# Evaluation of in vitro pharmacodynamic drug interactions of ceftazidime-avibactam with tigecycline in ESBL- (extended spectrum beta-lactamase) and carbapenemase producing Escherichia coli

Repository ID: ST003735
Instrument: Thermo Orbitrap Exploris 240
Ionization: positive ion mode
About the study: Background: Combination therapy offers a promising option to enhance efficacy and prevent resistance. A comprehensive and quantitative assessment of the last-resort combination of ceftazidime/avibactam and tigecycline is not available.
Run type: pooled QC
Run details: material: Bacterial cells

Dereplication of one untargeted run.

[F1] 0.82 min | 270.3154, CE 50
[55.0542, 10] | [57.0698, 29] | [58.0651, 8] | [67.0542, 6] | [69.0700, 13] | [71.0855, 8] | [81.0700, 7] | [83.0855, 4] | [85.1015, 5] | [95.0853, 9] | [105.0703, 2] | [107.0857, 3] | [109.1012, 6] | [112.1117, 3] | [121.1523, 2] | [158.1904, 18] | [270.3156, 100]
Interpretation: Composition C18H40N+; not identified further. (p = 0.99).
Peak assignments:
  m/z 270.3156 C18H40N+ (precursor)
  m/z 158.1904 C10H24N+ loss of C8H16
  m/z 85.1015 C6H13+ loss of C12H27N
  m/z 83.0855 C6H11+ loss of C12H29N
  m/z 71.0855 C5H11+ loss of C13H29N
  m/z 69.0700 C5H9+
  m/z 58.0651 C3H8N+
  m/z 57.0698 C4H9+
  m/z 55.0542 C4H7+

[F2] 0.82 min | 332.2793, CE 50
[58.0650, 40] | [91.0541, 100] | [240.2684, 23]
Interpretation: Composition C18H38NO4+; not identified further. Likely class: Fatty Acyls. (p = 0.99).
Peak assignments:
  m/z 240.2684 C16H34N+ loss of C2H4O4
  m/z 91.0541 C7H7+

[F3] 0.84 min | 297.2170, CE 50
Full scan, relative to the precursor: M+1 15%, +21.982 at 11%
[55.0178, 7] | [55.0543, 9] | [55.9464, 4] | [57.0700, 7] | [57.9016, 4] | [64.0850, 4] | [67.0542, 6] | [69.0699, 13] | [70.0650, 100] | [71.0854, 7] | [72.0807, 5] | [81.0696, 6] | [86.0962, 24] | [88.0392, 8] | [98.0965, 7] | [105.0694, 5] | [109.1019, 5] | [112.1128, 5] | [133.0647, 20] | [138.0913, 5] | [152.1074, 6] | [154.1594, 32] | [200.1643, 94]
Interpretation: Composition C16H29N2O3+; not identified further. Likely class: Carboxylic acids and derivatives. (p = 0.97).
Peak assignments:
  m/z 200.1643 C11H22NO2+ loss of C5H7NO
  m/z 154.1594 C10H20N+ loss of C6H9NO3
  m/z 152.1074 C9H14NO+ loss of C7H15NO2
  m/z 138.0913 C8H12NO+ loss of C8H17NO2
  m/z 133.0647 C9H9O+ loss of C7H20N2O2
  m/z 112.1128 C7H14N+ loss of C9H15NO3
  m/z 109.1019 C8H13+ loss of C8H16N2O3
  m/z 105.0694 C8H9+ loss of C8H20N2O3
  m/z 98.0965 C6H12N+ loss of C10H17NO3
  m/z 88.0392 C3H6NO2+
  m/z 86.0962 C5H12N+
  m/z 81.0696 C6H9+
  m/z 72.0807 C4H10N+
  m/z 71.0854 C5H11+
  m/z 70.0650 C4H8N+
  m/z 69.0699 C5H9+
  m/z 67.0542 C5H7+
  m/z 57.0700 C4H9+
  m/z 55.0543 C4H7+
  m/z 55.0178 C3H3O+

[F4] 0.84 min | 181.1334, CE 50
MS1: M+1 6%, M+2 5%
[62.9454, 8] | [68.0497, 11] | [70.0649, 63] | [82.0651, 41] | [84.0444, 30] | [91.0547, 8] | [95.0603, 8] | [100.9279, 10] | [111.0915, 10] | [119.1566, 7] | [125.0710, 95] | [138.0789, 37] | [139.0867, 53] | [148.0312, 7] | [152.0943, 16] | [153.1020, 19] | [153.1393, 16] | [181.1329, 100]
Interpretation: Composition C10H17N2O+; not identified further. (p = 0.99).
Peak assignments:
  m/z 181.1329 C10H17N2O+ (precursor)
  m/z 153.1393 C9H17N2+ loss of CO
  m/z 153.1020 C8H13N2O+ loss of C2H4
  m/z 152.0943 C8H12N2O+•
  m/z 139.0867 C7H11N2O+ loss of C3H6
  m/z 138.0789 C7H10N2O+•
  m/z 125.0710 C6H9N2O+ loss of C4H8
  m/z 111.0915 C6H11N2+ loss of C4H6O
  m/z 95.0603 C5H7N2+ loss of C5H10O
  m/z 91.0547 C7H7+ loss of C3H10N2O
  m/z 84.0444 C4H6NO+ loss of C6H11N
  m/z 82.0651 C5H8N+ loss of C5H9NO
  m/z 70.0649 C4H8N+ loss of C6H9NO
  m/z 68.0497 C4H6N+ loss of C6H11NO

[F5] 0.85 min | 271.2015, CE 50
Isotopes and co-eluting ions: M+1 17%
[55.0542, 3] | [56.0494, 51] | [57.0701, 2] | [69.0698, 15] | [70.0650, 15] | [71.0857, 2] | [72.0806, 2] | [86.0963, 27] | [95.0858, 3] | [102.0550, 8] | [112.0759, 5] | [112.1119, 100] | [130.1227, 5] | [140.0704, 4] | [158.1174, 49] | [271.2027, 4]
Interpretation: Likely formula C14H26N2O3 ([M+H]+, ion C14H27N2O3+). Likely class: Carboxylic acids and derivatives. (p = 0.83).
Peak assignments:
  m/z 271.2027 C14H27N2O3+ (precursor)
  m/z 158.1174 C8H16NO2+ loss of C6H11NO
  m/z 140.0704 C7H10NO2+ loss of C7H17NO
  m/z 130.1227 C7H16NO+ loss of C7H11NO2
  m/z 112.1119 C7H14N+ loss of C7H13NO3
  m/z 112.0759 C6H10NO+ loss of C8H17NO2
  m/z 102.0550 C4H8NO2+ loss of C10H19NO
  m/z 86.0963 C5H12N+ loss of C9H15NO3
  m/z 70.0650 C4H8N+
  m/z 69.0698 C5H9+
  m/z 56.0494 C3H6N+
